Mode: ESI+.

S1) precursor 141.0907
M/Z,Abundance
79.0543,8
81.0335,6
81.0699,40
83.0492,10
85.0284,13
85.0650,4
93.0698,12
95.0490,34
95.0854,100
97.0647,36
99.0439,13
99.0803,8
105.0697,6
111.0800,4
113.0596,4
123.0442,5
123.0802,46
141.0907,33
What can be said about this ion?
The ion is C8H13O2+. tR 2.0 min.
Peak formulas, by exact mass: 79.0543 = C6H7+ loss of C2H6O2; 81.0335 = C5H5O+ loss of C3H8O; 81.0699 = C6H9+ loss of C2H4O2; 83.0492 = C5H7O+ loss of C3H6O; 85.0284 = C4H5O2+ loss of C4H8; 93.0698 = C7H9+ loss of CH4O2; 95.0490 = C6H7O+ loss of C2H6O; 95.0854 = C7H11+ loss of CH2O2; 97.0647 = C6H9O+ loss of C2H4O; 99.0439 = C5H7O2+ loss of C3H6; 99.0803 = C6H11O+ loss of C2H2O; 105.0697 = C8H9+ loss of 2 H2O; 111.0800 = C7H11O+ loss of CH2O; 123.0802 = C8H11O+ loss of H2O; 141.0907 = C8H13O2+ (precursor)

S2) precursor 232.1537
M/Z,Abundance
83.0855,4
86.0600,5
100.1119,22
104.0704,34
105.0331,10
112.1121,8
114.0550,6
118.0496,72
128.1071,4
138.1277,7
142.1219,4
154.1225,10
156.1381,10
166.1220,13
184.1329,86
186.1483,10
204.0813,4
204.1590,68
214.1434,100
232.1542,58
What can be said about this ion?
The ion is C11H22NO4+. tR 2.0 min.
Peak formulas, by exact mass: 86.0600 = C4H8NO+ loss of C7H14O3; 100.1119 = C6H14N+ loss of C5H8O4; 104.0704 = C4H10NO2+ loss of C7H12O2; 105.0331 = C7H5O+ loss of C4H17NO3; 112.1121 = C7H14N+ loss of C4H8O4; 114.0550 = C5H8NO2+ loss of C6H14O2; 118.0496 = C4H8NO3+ loss of C7H14O; 128.1071 = C7H14NO+ loss of C4H8O3; 138.1277 = C9H16N+ loss of C2H6O4; 154.1225 = C9H16NO+ loss of C2H6O3; 156.1381 = C9H18NO+ loss of C2H4O3; 166.1220 = C10H16NO+ loss of CH6O3; 184.1329 = C10H18NO2+ loss of CH4O2; 186.1483 = C10H20NO2+ loss of CH2O2; 204.1590 = C10H22NO3+ loss of CO; 214.1434 = C11H20NO3+ loss of H2O; 232.1542 = C11H22NO4+ (precursor)

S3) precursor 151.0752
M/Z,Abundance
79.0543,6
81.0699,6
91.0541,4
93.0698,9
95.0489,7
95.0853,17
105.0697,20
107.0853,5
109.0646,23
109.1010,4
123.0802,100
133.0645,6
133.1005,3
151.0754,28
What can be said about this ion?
The ion is C9H11O2+. Possibly formed in the source. tR 2.2 min.
Peak formulas, by exact mass: 79.0543 = C6H7+ loss of C3H4O2; 81.0699 = C6H9+ loss of C3H2O2; 93.0698 = C7H9+ loss of C2H2O2; 95.0489 = C6H7O+ loss of C3H4O; 95.0853 = C7H11+ loss of C2O2; 105.0697 = C8H9+ loss of CH2O2; 107.0853 = C8H11+ loss of CO2; 109.0646 = C7H9O+ loss of C2H2O; 123.0802 = C8H11O+ loss of CO; 133.0645 = C9H9O+ loss of H2O; 151.0754 = C9H11O2+ (precursor)

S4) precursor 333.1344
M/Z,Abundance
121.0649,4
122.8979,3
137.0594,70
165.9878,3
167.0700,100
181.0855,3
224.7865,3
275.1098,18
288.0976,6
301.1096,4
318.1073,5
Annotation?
The ion is C18H21O6+. tR 2.0 min.
Peak formulas, by exact mass: 137.0594 = C8H9O2+ loss of C10H12O4; 167.0700 = C9H11O3+ loss of C9H10O3

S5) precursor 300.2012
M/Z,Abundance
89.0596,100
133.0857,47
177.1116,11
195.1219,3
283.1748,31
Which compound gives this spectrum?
Best structure, with high confidence: Hexaethylene glycol, OCCOCCOCCOCCOCCOCCO (C12H26O7, [M+NH4]+). Class: Organooxygen compounds. tR 1.8 min.
Peak formulas, by exact mass: 89.0596 = C4H9O2+ (piece *CCOCCO); 133.0857 = C6H13O3+ (piece *CCOCCOCCO); 283.1748 = C12H27O7+ loss of NH3
Possible structures for C12H26O7 [M+NH4]+ (probability): 0.95 Hexaethylene glycol, OCCOCCOCCOCCOCCOCCO; 0.05 none of these

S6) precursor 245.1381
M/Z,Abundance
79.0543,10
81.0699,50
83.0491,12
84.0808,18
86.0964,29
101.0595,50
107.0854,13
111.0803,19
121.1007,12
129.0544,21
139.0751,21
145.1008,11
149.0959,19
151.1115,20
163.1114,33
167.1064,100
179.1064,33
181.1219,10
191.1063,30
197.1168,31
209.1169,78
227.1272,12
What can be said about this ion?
Ion C12H21O5+; neutral C12H20O5, RDBE 3; structure open. tR 2.1 min.
Peak formulas, by exact mass: 79.0543 = C6H7+ loss of C6H14O5; 81.0699 = C6H9+ loss of C6H12O5; 83.0491 = C5H7O+ loss of C7H14O4; 101.0595 = C5H9O2+ loss of C7H12O3; 107.0854 = C8H11+ loss of C4H10O5; 111.0803 = C7H11O+ loss of C5H10O4; 121.1007 = C9H13+ loss of C3H8O5; 129.0544 = C6H9O3+ loss of C6H12O2; 139.0751 = C8H11O2+ loss of C4H10O3; 145.1008 = C11H13+ loss of CH8O5; 149.0959 = C10H13O+ loss of C2H8O4; 151.1115 = C10H15O+ loss of C2H6O4; 163.1114 = C11H15O+ loss of CH6O4; 167.1064 = C10H15O2+ loss of C2H6O3; 179.1064 = C11H15O2+ loss of CH6O3; 181.1219 = C11H17O2+ loss of CH2O2 + H2O; 191.1063 = C12H15O2+ loss of 3 H2O; 197.1168 = C11H17O3+ loss of CH4O2; 209.1169 = C12H17O3+ loss of 2 H2O; 227.1272 = C12H19O4+ loss of H2O

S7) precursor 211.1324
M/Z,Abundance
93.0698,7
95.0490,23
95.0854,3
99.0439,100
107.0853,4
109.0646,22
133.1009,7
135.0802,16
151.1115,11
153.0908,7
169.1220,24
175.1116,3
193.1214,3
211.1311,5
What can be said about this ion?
The ion is C12H19O3+. tR 2.1 min.
Peak formulas, by exact mass: 93.0698 = C7H9+ loss of C5H10O3; 95.0490 = C6H7O+ loss of C6H12O2; 99.0439 = C5H7O2+ loss of C7H12O; 109.0646 = C7H9O+ loss of C5H10O2; 133.1009 = C10H13+ loss of C2H6O3; 135.0802 = C9H11O+ loss of C3H8O2; 151.1115 = C10H15O+ loss of C2H4O2; 153.0908 = C9H13O2+ loss of C3H6O; 169.1220 = C10H17O2+ loss of C2H2O; 211.1311 = C12H19O3+ (precursor)

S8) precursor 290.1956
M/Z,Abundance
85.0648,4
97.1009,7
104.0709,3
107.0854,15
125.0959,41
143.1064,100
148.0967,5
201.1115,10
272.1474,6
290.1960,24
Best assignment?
The ion is C14H28NO5+. tR 2.0 min.
Peak formulas, by exact mass: 85.0648 = C5H9O+; 97.1009 = C7H13+ loss of C7H15NO5; 107.0854 = C8H11+ loss of C6H17NO5; 125.0959 = C8H13O+ loss of C6H15NO4; 143.1064 = C8H15O2+ loss of C6H13NO3; 201.1115 = C10H17O4+ loss of C4H11NO; 290.1960 = C14H28NO5+ (precursor)

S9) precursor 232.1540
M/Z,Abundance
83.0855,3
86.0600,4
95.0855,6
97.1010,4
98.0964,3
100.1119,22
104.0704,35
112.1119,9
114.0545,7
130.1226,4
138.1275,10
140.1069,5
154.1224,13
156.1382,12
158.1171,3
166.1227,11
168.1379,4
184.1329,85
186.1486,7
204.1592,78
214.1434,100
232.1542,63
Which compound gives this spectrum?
The ion is C11H22NO4+. tR 2.1 min.
Peak formulas, by exact mass: 86.0600 = C4H8NO+ loss of C7H14O3; 95.0855 = C7H11+ loss of C4H11NO4; 100.1119 = C6H14N+ loss of C5H8O4; 104.0704 = C4H10NO2+ loss of C7H12O2; 112.1119 = C7H14N+ loss of C4H8O4; 114.0545 = C5H8NO2+ loss of C6H14O2; 130.1226 = C7H16NO+ loss of C4H6O3; 138.1275 = C9H16N+ loss of C2H6O4; 140.1069 = C8H14NO+ loss of C3H8O3; 154.1224 = C9H16NO+ loss of C2H6O3; 156.1382 = C9H18NO+ loss of C2H4O3; 166.1227 = C10H16NO+ loss of CH6O3; 184.1329 = C10H18NO2+ loss of CH4O2; 186.1486 = C10H20NO2+ loss of CH2O2; 204.1592 = C10H22NO3+ loss of CO; 214.1434 = C11H20NO3+ loss of H2O; 232.1542 = C11H22NO4+ (precursor)

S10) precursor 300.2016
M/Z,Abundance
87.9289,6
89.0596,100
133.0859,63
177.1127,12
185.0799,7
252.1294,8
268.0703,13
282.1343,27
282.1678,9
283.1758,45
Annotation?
Best structure, with high confidence: Hexaethylene glycol, OCCOCCOCCOCCOCCOCCO (C12H26O7, [M+NH4]+). Class: Organooxygen compounds. tR 1.9 min.
Peak formulas, by exact mass: 89.0596 = C4H9O2+ (piece *CCOCCO); 133.0859 = C6H13O3+ (piece *CCOCCOCCO)
Possible structures for C12H26O7 [M+NH4]+ (probability): 0.92 Hexaethylene glycol, OCCOCCOCCOCCOCCOCCO; 0.08 none of these

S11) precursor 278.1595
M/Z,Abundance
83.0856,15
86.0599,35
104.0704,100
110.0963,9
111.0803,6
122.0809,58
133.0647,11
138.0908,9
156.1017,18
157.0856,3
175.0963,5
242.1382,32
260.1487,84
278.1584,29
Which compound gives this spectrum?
Ion C12H24NO6+, likely [M+H]+ of C12H23NO6; structure open. Class: Fatty Acyls. tR 1.9 min.
Peak formulas, by exact mass: 83.0856 = C6H11+ loss of C6H13NO6; 86.0599 = C4H8NO+ loss of C8H16O5; 104.0704 = C4H10NO2+ loss of C8H14O4; 110.0963 = C7H12N+ loss of C5H12O6; 111.0803 = C7H11O+ loss of C5H13NO5; 122.0809 = C4H12NO3+ loss of C8H12O3; 133.0647 = C9H9O+ loss of C3H15NO5; 138.0908 = C8H12NO+ loss of C4H12O5; 156.1017 = C8H14NO2+ loss of C4H10O4; 175.0963 = C8H15O4+ loss of C4H9NO2; 242.1382 = C12H20NO4+ loss of 2 H2O; 260.1487 = C12H22NO5+ loss of H2O; 278.1584 = C12H24NO6+ (precursor)
Possible structures for C12H23NO6 [M+H]+ (probability): 0.21 O=C(O)CCCCCCC(=O)NC(CO)(CO)CO (in silico); 0.79 none of these

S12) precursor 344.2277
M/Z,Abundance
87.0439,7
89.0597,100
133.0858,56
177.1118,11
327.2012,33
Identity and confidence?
Best structure, with high confidence: heptaethylene glycol, OCCOCCOCCOCCOCCOCCOCCO (C14H30O8, [M+NH4]+). Class: Organooxygen compounds. tR 1.9 min.
Peak formulas, by exact mass: 87.0439 = C4H7O2+; 89.0597 = C4H9O2+ (piece *CCOCCO); 133.0858 = C6H13O3+ (piece *CCOCCOCCO); 177.1118 = C8H17O4+ (piece *CCOCCOCCOCCO); 327.2012 = C14H31O8+ loss of NH3
Possible structures for C14H30O8 [M+NH4]+ (probability): 0.96 heptaethylene glycol, OCCOCCOCCOCCOCCOCCOCCO; 0.04 none of these

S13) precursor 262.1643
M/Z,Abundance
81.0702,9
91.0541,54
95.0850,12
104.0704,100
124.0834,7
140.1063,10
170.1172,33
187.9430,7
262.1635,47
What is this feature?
The ion is C12H24NO5+. tR 2.0 min.
Peak formulas, by exact mass: 81.0702 = C6H9+ loss of C6H15NO5; 91.0541 = C7H7+ loss of C5H17NO5; 95.0850 = C7H11+ loss of C5H13NO5; 104.0704 = C4H10NO2+ loss of C8H14O3; 140.1063 = C8H14NO+ loss of C4H10O4; 170.1172 = C9H16NO2+ loss of C3H8O3; 262.1635 = C12H24NO5+ (precursor)

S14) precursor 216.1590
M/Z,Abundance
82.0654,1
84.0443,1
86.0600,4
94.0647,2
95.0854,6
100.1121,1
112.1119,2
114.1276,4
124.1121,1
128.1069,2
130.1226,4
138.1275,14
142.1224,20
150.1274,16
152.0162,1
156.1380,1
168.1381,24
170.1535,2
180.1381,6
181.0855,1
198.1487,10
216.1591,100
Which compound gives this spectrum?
The ion is C11H22NO3+. tR 2.0 min.
Peak formulas, by exact mass: 82.0654 = C5H8N+ loss of C6H14O3; 84.0443 = C4H6NO+ loss of C7H16O2; 86.0600 = C4H8NO+ loss of C7H14O2; 94.0647 = C6H8N+ loss of C5H14O3; 95.0854 = C7H11+ loss of C4H11NO3; 100.1121 = C6H14N+ loss of C5H8O3; 112.1119 = C7H14N+ loss of C4H8O3; 114.1276 = C7H16N+ loss of C4H6O3; 124.1121 = C8H14N+ loss of C3H8O3; 128.1069 = C7H14NO+ loss of C4H8O2; 130.1226 = C7H16NO+ loss of C4H6O2; 138.1275 = C9H16N+ loss of C2H6O3; 142.1224 = C8H16NO+ loss of C3H6O2; 150.1274 = C10H16N+ loss of CH6O3; 156.1380 = C9H18NO+ loss of C2H4O2; 168.1381 = C10H18NO+ loss of CH4O2; 170.1535 = C10H20NO+ loss of CH2O2; 180.1381 = C11H18NO+ loss of 2 H2O; 198.1487 = C11H20NO2+ loss of H2O; 216.1591 = C11H22NO3+ (precursor)

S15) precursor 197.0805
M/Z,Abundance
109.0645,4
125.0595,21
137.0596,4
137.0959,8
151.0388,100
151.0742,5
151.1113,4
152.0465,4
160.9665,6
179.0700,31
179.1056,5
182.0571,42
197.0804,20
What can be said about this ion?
The ion is C10H13O4+. tR 2.1 min.
Peak formulas, by exact mass: 125.0595 = C7H9O2+ loss of C3H4O2; 151.0388 = C8H7O3+ loss of C2H6O; 151.0742 = C9H11O2+ loss of CH2O2; 179.0700 = C10H11O3+ loss of H2O; 182.0571 = C9H10O4+•; 197.0804 = C10H13O4+ (precursor)

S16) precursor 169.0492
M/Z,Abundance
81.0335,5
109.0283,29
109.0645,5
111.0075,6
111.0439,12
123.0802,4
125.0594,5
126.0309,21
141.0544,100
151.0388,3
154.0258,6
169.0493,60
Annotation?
The ion is C8H9O4+. tR 1.8 min.
Peak formulas, by exact mass: 81.0335 = C5H5O+ loss of C3H4O3; 109.0283 = C6H5O2+ loss of C2H4O2; 111.0075 = C5H3O3+ loss of C3H6O; 111.0439 = C6H7O2+ loss of C2H2O2; 125.0594 = C7H9O2+ loss of CO2; 126.0309 = C6H6O3+•; 141.0544 = C7H9O3+ loss of CO; 169.0493 = C8H9O4+ (precursor)

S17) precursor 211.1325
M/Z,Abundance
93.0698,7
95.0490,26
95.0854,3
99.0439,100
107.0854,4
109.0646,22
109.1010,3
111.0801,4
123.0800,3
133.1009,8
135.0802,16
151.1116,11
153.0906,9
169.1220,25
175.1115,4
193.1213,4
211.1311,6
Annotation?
The ion is C12H19O3+. tR 2.0 min.
Peak formulas, by exact mass: 93.0698 = C7H9+ loss of C5H10O3; 95.0490 = C6H7O+ loss of C6H12O2; 99.0439 = C5H7O2+ loss of C7H12O; 107.0854 = C8H11+ loss of C4H8O3; 109.0646 = C7H9O+ loss of C5H10O2; 133.1009 = C10H13+ loss of C2H6O3; 135.0802 = C9H11O+ loss of C3H8O2; 151.1116 = C10H15O+ loss of C2H4O2; 153.0906 = C9H13O2+ loss of C3H6O; 169.1220 = C10H17O2+ loss of C2H2O; 211.1311 = C12H19O3+ (precursor)

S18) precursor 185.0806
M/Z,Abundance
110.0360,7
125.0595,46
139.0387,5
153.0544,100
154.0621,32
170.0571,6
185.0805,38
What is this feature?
Level 2: 3,4,5-Trimethoxyphenol | C9H12O4 | [M+H]+ | COc1cc(O)cc(OC)c1OC Stereochemistry is not determined. tR 2.0 min.
Peak formulas, by exact mass: 125.0595 = C7H9O2+ loss of C2H4O2; 139.0387 = C7H7O3+ loss of C2H6O; 153.0544 = C8H9O3+ loss of CH4O; 154.0621 = C8H10O3+•; 185.0805 = C9H13O4+ (precursor)

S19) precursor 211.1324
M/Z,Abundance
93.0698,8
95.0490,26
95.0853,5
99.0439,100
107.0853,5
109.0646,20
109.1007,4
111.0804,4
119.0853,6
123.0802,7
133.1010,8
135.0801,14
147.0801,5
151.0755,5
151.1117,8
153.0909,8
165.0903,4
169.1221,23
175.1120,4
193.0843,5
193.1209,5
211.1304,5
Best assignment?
The ion is C12H19O3+. tR 1.9 min.
Peak formulas, by exact mass: 93.0698 = C7H9+ loss of C5H10O3; 95.0490 = C6H7O+ loss of C6H12O2; 95.0853 = C7H11+ loss of C5H8O3; 99.0439 = C5H7O2+ loss of C7H12O; 107.0853 = C8H11+ loss of C4H8O3; 109.0646 = C7H9O+ loss of C5H10O2; 119.0853 = C9H11+ loss of C3H8O3; 123.0802 = C8H11O+ loss of C4H8O2; 133.1010 = C10H13+ loss of C2H6O3; 135.0801 = C9H11O+ loss of C3H8O2; 147.0801 = C10H11O+ loss of C2H8O2; 151.0755 = C9H11O2+ loss of C3H8O; 151.1117 = C10H15O+ loss of C2H4O2; 153.0909 = C9H13O2+ loss of C3H6O; 169.1221 = C10H17O2+ loss of C2H2O; 175.1120 = C12H15O+ loss of 2 H2O; 211.1304 = C12H19O3+ (precursor)

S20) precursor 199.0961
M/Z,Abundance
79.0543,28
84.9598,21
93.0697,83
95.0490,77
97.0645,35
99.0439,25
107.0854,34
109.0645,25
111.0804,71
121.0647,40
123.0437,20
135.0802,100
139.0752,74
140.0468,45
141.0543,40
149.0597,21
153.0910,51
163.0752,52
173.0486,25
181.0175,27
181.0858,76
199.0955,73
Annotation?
Ion C10H15O4+, likely [M+H]+ of C10H14O4; structure open. tR 1.9 min.
Peak formulas, by exact mass: 79.0543 = C6H7+ loss of C4H8O4; 93.0697 = C7H9+ loss of C3H6O4; 95.0490 = C6H7O+ loss of C4H8O3; 97.0645 = C6H9O+ loss of C4H6O3; 99.0439 = C5H7O2+ loss of C5H8O2; 107.0854 = C8H11+ loss of C2H4O4; 109.0645 = C7H9O+ loss of C3H6O3; 111.0804 = C7H11O+ loss of C3H4O3; 121.0647 = C8H9O+ loss of C2H6O3; 123.0437 = C7H7O2+ loss of C3H8O2; 135.0802 = C9H11O+ loss of CH2O2 + H2O; 139.0752 = C8H11O2+ loss of C2H4O2; 140.0468 = C7H8O3+•; 141.0543 = C7H9O3+ loss of C3H6O; 149.0597 = C9H9O2+ loss of CH6O2; 153.0910 = C9H13O2+ loss of CH2O2; 163.0752 = C10H11O2+ loss of 2 H2O; 181.0858 = C10H13O3+ loss of H2O; 199.0955 = C10H15O4+ (precursor)

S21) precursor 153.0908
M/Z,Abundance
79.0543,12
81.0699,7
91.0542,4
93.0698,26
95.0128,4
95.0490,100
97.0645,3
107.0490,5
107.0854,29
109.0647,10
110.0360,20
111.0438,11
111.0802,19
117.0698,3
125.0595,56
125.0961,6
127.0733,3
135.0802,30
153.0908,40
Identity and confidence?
The ion is C9H13O2+. tR 2.1 min.
Peak formulas, by exact mass: 79.0543 = C6H7+ loss of C3H6O2; 81.0699 = C6H9+ loss of C3H4O2; 91.0542 = C7H7+ loss of C2H6O2; 93.0698 = C7H9+ loss of C2H4O2; 95.0128 = C5H3O2+ loss of C4H10; 95.0490 = C6H7O+ loss of C3H6O; 107.0490 = C7H7O+ loss of C2H6O; 107.0854 = C8H11+ loss of CH2O2; 109.0647 = C7H9O+ loss of C2H4O; 110.0360 = C6H6O2+•; 111.0438 = C6H7O2+ loss of C3H6; 111.0802 = C7H11O+ loss of C2H2O; 125.0595 = C7H9O2+ loss of C2H4; 125.0961 = C8H13O+ loss of CO; 135.0802 = C9H11O+ loss of H2O; 153.0908 = C9H13O2+ (precursor)

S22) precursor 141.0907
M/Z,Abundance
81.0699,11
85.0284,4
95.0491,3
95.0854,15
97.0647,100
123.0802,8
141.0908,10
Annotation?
The ion is C8H13O2+. tR 2.1 min.
Peak formulas, by exact mass: 81.0699 = C6H9+ loss of C2H4O2; 85.0284 = C4H5O2+ loss of C4H8; 95.0854 = C7H11+ loss of CH2O2; 97.0647 = C6H9O+ loss of C2H4O; 123.0802 = C8H11O+ loss of H2O; 141.0908 = C8H13O2+ (precursor)

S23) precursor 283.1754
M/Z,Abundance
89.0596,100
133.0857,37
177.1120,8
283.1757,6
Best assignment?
C12H26O7, seen as [M+H]+. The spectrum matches Hexaethylene glycol, OCCOCCOCCOCCOCCOCCO (MSI level 2). No standard was run, so an isomer is possible. (Organic oxygen compounds / Organooxygen compounds). tR 1.9 min.
Peak formulas, by exact mass: 89.0596 = C4H9O2+ (piece *CCOCCO); 133.0857 = C6H13O3+ (piece *CCOCCOCCO); 177.1120 = C8H17O4+ (piece *CCOCCOCCOCCO); 283.1757 = C12H27O7+ (precursor)

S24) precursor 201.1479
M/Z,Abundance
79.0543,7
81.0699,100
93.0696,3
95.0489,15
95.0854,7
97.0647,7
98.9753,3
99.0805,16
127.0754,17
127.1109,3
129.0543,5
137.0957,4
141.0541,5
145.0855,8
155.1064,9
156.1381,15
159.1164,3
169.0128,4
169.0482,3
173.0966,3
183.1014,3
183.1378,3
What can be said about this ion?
Ion C11H21O3+, likely [M+H]+ of C11H20O3; structure open. tR 2.0 min.
Peak formulas, by exact mass: 79.0543 = C6H7+ loss of C5H14O3; 81.0699 = C6H9+ loss of C5H12O3; 95.0489 = C6H7O+ loss of C5H14O2; 95.0854 = C7H11+ loss of C4H10O3; 97.0647 = C6H9O+ loss of C5H12O2; 99.0805 = C6H11O+ loss of C5H10O2; 127.0754 = C7H11O2+ loss of C4H10O; 129.0543 = C6H9O3+ loss of C5H12; 137.0957 = C9H13O+ loss of C2H8O2; 145.0855 = C7H13O3+ loss of C4H8; 155.1064 = C9H15O2+ loss of C2H6O

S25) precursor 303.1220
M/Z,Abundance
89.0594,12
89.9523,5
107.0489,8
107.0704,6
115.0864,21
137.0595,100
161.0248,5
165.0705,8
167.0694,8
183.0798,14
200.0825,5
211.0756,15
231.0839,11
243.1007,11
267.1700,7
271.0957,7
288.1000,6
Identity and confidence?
The ion is C17H19O5+. tR 1.9 min.
Peak formulas, by exact mass: 107.0489 = C7H7O+ loss of C10H12O4; 107.0704 = C4H11O3+ loss of C13H8O2; 137.0595 = C8H9O2+ loss of C9H10O3; 165.0705 = C13H9+ loss of C4H10O5; 167.0694 = C9H11O3+ loss of C8H8O2; 183.0798 = C13H11O+ loss of C4H8O4; 211.0756 = C14H11O2+ loss of C3H8O3; 243.1007 = C15H15O3+ loss of C2H4O2; 271.0957 = C16H15O4+ loss of CH4O
Possible structures for C17H18O5 [M+H]+ (probability): 0.09 COc1cc(C2Oc3cc(OC)c(O)cc3C2C)ccc1O; 0.08 Griffithane D, COC1=CC(=O)C(CCCc2ccc(O)c(OC)c2)=CC1=O; 0.05 COC1=CC(=O)C(C(C)Cc2ccc(OC)c(O)c2)=CC1=O; 0.78 none of these

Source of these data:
Source given for the study: Homo sapiens
Instrument: Q Exactive
Extract: ethanol
Setting: house
Material: surface swab
Study: Homechem LCMS data
